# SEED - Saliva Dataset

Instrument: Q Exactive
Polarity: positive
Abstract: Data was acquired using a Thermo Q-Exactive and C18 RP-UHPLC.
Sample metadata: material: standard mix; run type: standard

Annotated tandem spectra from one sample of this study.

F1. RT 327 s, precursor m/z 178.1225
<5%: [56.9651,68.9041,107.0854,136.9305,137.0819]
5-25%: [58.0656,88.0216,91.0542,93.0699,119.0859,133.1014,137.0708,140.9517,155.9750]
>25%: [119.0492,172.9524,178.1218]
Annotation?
The ion is C11H16NO+. Estimated probability 1.00.
Candidates for C11H16NO [M]+, with the chance of each: trimethyl(phenacyl)azanium, C[N+](C)(C)CC(=O)c1ccccc1, p=23% | (3-formylphenyl)methyl-trimethylazanium, C[N+](C)(C)Cc1cccc(C=O)c1, p=18% | (2-formylphenyl)methyl-trimethylazanium, C[N+](C)(C)Cc1ccccc1C=O, p=17% | (4-formylphenyl)methyl-trimethylazanium, C[N+](C)(C)Cc1ccc(C=O)cc1, p=4% | something else, p=38%
Fragment ions: 178.1218 = C11H16NO+ (precursor) | 133.1014 = C10H13+ | 119.0859 = C9H11+ | 119.0492 = C8H7O+ | 107.0854 = C8H11+ | 93.0699 = C7H9+ | 91.0542 = C7H7+ | 58.0656 = C3H8N+

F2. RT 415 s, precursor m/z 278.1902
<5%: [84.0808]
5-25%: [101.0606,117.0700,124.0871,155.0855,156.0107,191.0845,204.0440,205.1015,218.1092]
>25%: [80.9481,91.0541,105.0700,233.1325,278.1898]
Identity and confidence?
The ion is C20H24N+. Class: Dibenzocycloheptenes. Estimated probability 1.00.
Fragment ions: 278.1898 = C20H24N+ (precursor) | 233.1325 = C18H17+ | 218.1092 = C17H14+• | 205.1015 = C16H13+ | 191.0845 = C15H11+ | 155.0855 = C12H11+ | 117.0700 = C9H9+ | 105.0700 = C8H9+ | 91.0541 = C7H7+ | 84.0808 = C5H10N+

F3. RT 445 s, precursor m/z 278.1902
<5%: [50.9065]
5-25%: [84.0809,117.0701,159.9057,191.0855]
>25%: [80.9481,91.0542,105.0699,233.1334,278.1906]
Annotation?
The ion is C20H24N+. Class: Dibenzocycloheptenes. Estimated probability 1.00.
Fragment ions: 278.1906 = C20H24N+ (precursor) | 233.1334 = C18H17+ | 191.0855 = C15H11+ | 117.0701 = C9H9+ | 105.0699 = C8H9+ | 91.0542 = C7H7+ | 84.0809 = C5H10N+

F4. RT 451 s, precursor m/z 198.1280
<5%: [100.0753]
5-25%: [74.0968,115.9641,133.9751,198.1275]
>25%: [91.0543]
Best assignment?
The ion is C14H16N+. Class: Benzene and substituted derivatives. Estimated probability 0.97.
Fragment ions: 198.1275 = C14H16N+ (precursor) | 91.0543 = C7H7+

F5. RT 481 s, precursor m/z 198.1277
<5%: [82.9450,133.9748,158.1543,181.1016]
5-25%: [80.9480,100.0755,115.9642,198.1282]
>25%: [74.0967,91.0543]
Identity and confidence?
The ion is C14H16N+. Class: Benzene and substituted derivatives. Estimated probability 1.00.
Fragment ions: 198.1282 = C14H16N+ (precursor) | 181.1016 = C14H13+ | 91.0543 = C7H7+

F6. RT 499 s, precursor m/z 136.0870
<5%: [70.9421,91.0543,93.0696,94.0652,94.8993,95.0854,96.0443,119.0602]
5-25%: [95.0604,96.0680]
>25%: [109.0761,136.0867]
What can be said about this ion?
The ion is C7H10N3+. Estimated probability 1.00.
Fragment ions: 136.0867 = C7H10N3+ (precursor) | 119.0602 = C7H7N2+ | 109.0761 = C6H9N2+ | 95.0604 = C5H7N2+ | 94.0652 = C6H8N+

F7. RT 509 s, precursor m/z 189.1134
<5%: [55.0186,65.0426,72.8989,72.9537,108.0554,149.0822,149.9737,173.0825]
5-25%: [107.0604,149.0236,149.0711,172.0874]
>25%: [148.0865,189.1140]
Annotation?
The ion is C10H13N4+. Estimated probability 0.99.
Fragment ions: 189.1140 = C10H13N4+ (precursor) | 173.0825 = C9H9N4+ | 172.0874 = C10H10N3+ | 149.0822 = C7H9N4+ | 148.0865 = C8H10N3+ | 108.0554 = C5H6N3+ | 107.0604 = C6H7N2+

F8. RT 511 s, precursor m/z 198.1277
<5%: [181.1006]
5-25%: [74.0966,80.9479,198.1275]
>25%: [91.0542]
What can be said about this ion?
The ion is C14H16N+. Class: Benzene and substituted derivatives. Estimated probability 1.00.
Fragment ions: 198.1275 = C14H16N+ (precursor) | 181.1006 = C14H13+ | 91.0542 = C7H7+

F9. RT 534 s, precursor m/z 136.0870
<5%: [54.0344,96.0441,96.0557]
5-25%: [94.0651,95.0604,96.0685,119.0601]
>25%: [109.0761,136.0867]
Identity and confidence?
The ion is C7H10N3+. Estimated probability 1.00.
Fragment ions: 136.0867 = C7H10N3+ (precursor) | 119.0601 = C7H7N2+ | 109.0761 = C6H9N2+ | 96.0557 = C4H6N3+ | 95.0604 = C5H7N2+ | 94.0651 = C6H8N+ | 54.0344 = C3H4N+

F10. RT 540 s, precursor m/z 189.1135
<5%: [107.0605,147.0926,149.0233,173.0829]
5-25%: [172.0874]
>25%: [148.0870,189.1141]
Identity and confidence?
The ion is C10H13N4+. Estimated probability 1.00.
Fragment ions: 189.1141 = C10H13N4+ (precursor) | 173.0829 = C9H9N4+ | 172.0874 = C10H10N3+ | 148.0870 = C8H10N3+ | 147.0926 = C9H11N2+ | 107.0605 = C6H7N2+

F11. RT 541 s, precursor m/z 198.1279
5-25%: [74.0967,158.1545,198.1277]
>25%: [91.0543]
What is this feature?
The ion is C14H16N+. Class: Benzene and substituted derivatives. Estimated probability 1.00.
Fragment ions: 198.1277 = C14H16N+ (precursor) | 91.0543 = C7H7+

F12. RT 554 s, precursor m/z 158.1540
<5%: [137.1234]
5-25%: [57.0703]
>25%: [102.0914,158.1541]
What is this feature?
The ion is C9H20NO+. Possibly formed in the source. Estimated probability 0.99.
Fragment ions: 158.1541 = C9H20NO+ (precursor) | 102.0914 = C5H12NO+ | 57.0703 = C4H9+

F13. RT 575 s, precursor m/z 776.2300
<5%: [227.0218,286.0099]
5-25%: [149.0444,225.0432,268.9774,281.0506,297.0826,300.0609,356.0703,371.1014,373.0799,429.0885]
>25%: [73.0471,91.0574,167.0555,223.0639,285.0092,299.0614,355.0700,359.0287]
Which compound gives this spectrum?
No annotation.

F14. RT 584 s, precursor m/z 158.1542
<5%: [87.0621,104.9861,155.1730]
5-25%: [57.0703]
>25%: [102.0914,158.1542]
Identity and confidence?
Ion C9H20NO+, likely [M+H]+ of C9H19NO; structure open. Estimated probability 0.96.
Candidates for C9H19NO [M+H]+, with the chance of each: N,N-dibutylformamide, CCCCN(C=O)CCCC, p=49% | N-tert-butyl-2,2-dimethylpropanamide, CC(C)(C)NC(=O)C(C)(C)C, p=7% | something else, p=44%
Fragment ions: 158.1542 = C9H20NO+ (precursor) | 102.0914 = C5H12NO+ | 57.0703 = C4H9+

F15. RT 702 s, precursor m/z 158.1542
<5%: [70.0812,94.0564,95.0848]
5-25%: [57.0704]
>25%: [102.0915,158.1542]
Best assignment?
Ion C9H20NO+, likely [M+H]+ of C9H19NO; structure open. Estimated probability 0.93.
Candidates for C9H19NO [M+H]+, with the chance of each: N,N-dibutylformamide, CCCCN(C=O)CCCC, p=42% | N-tert-butyl-2,2-dimethylpropanamide, CC(C)(C)NC(=O)C(C)(C)C, p=9% | something else, p=49%
Fragment ions: 158.1542 = C9H20NO+ (precursor) | 102.0915 = C5H12NO+ | 95.0848 = C7H11+ | 57.0704 = C4H9+

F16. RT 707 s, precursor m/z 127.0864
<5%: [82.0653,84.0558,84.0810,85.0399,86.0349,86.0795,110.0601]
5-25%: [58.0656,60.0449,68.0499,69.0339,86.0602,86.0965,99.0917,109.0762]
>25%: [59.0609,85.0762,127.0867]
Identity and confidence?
Ion C6H11N2O+, likely [M+H]+ of C6H10N2O; structure open. Estimated probability 0.88.
Candidates for C6H10N2O [M+H]+, with the chance of each: CC=CC(=O)NC(C)=N (in silico), p=8% | 2,6-dimethyl-4,5-dihydropyrimidin-4-ol, CC1=NC(C)=NC(O)C1, p=6% | 2-methyl-1,4,5,6-tetrahydro-1,3-diazepin-7-one, CC1=NCCCC(=O)N1, p=5% | N-(methyliminomethyl)but-2-enamide, CC=CC(=O)NC=NC, p=5% | something else, p=76%
Fragment ions: 127.0867 = C6H11N2O+ (precursor) | 110.0601 = C6H8NO+ | 109.0762 = C6H9N2+ | 99.0917 = C5H11N2+ | 86.0602 = C4H8NO+ | 85.0762 = C4H9N2+ | 85.0399 = C3H5N2O+ | 84.0810 = C5H10N+ | 82.0653 = C5H8N+ | 69.0339 = C4H5O+ | 68.0499 = C4H6N+ | 60.0449 = C2H6NO+ | 59.0609 = C2H7N2+ | 58.0656 = C3H8N+

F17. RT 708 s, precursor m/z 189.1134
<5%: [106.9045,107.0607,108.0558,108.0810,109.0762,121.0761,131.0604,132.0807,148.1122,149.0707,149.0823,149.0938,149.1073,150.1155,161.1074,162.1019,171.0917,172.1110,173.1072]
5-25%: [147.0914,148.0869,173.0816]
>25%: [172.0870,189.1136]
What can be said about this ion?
The ion is C10H13N4+. Possibly formed in the source. Estimated probability 1.00.
Fragment ions: 189.1136 = C10H13N4+ (precursor) | 173.0816 = C9H9N4+ | 172.0870 = C10H10N3+ | 162.1019 = C9H12N3+ | 149.1073 = C9H13N2+ | 149.0823 = C7H9N4+ | 148.0869 = C8H10N3+ | 147.0914 = C9H11N2+ | 132.0807 = C9H10N+ | 131.0604 = C8H7N2+ | 121.0761 = C7H9N2+ | 109.0762 = C6H9N2+ | 108.0810 = C7H10N+ | 108.0558 = C5H6N3+ | 107.0607 = C6H7N2+

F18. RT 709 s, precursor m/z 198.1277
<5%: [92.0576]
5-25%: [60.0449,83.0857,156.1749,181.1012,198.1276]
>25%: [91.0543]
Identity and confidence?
The ion is C14H16N+. Class: Benzene and substituted derivatives. Estimated probability 1.00.
Fragment ions: 198.1276 = C14H16N+ (precursor) | 181.1012 = C14H13+ | 91.0543 = C7H7+ | 83.0857 = C6H11+

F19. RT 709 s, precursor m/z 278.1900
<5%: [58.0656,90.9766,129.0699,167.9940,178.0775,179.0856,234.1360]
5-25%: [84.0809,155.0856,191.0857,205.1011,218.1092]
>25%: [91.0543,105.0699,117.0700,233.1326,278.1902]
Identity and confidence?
Neutral formula C20H23N ([M+H]+); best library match Amitriptyline, SMILES CN(C)CCC=C1c2ccccc2CCc2ccccc21. (Benzenoids / Dibenzocycloheptenes).
Fragment ions: 278.1902 = C20H24N+ (precursor) | 233.1326 = C18H17+ | 218.1092 = C17H14+• | 205.1011 = C16H13+ (*C=C1c2ccccc2CCc2ccccc21) | 191.0857 = C15H11+ | 179.0856 = C14H11+ | 155.0856 = C12H11+ | 129.0699 = C10H9+ | 117.0700 = C9H9+ | 105.0699 = C8H9+ | 91.0543 = C7H7+ benzyl/tropylium | 84.0809 = C5H10N+ | 58.0656 = C3H8N+ dimethyliminium

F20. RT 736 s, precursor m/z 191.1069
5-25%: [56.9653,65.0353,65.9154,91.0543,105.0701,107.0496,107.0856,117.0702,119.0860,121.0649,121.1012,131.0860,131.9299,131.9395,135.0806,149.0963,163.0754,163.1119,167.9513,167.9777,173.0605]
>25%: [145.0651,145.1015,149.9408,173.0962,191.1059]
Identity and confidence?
The ion is C12H15O2+. Estimated probability 1.00.
Candidates for C12H14O2 [M+H]+, with the chance of each: CCC=Cc1oc(O)c2c1CCC=C2, p=35% | 12-oxatetracyclo[7.2.1.15,8.01,5]tridec-10-en-13-one, O=C1C2CCC13CCCC31C=CC2O1, p=9% | something else, p=56%
Fragment ions: 191.1059 = C12H15O2+ (precursor) | 173.0962 = C12H13O+ | 163.1119 = C11H15O+ | 163.0754 = C10H11O2+ | 149.0963 = C10H13O+ | 145.1015 = C11H13+ | 145.0651 = C10H9O+ | 135.0806 = C9H11O+ | 131.0860 = C10H11+ | 121.1012 = C9H13+ | 121.0649 = C8H9O+ | 119.0860 = C9H11+ | 117.0702 = C9H9+ | 107.0856 = C8H11+ | 107.0496 = C7H7O+ | 105.0701 = C8H9+ | 91.0543 = C7H7+
